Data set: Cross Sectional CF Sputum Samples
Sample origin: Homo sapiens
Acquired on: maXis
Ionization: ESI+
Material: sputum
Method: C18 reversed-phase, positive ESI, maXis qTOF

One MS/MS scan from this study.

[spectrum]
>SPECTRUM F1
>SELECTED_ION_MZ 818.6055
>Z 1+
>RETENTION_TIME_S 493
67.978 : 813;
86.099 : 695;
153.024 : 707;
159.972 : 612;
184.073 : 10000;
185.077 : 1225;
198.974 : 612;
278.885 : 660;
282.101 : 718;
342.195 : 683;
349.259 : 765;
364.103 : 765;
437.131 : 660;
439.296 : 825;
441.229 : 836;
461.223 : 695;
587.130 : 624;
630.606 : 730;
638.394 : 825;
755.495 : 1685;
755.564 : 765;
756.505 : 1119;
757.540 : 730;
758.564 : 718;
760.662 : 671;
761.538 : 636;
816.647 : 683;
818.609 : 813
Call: [M+H]+ of PC O-40:7, C48H84NO7P (rule-based lipid annotation). Only the total of carbons and double bonds is known.
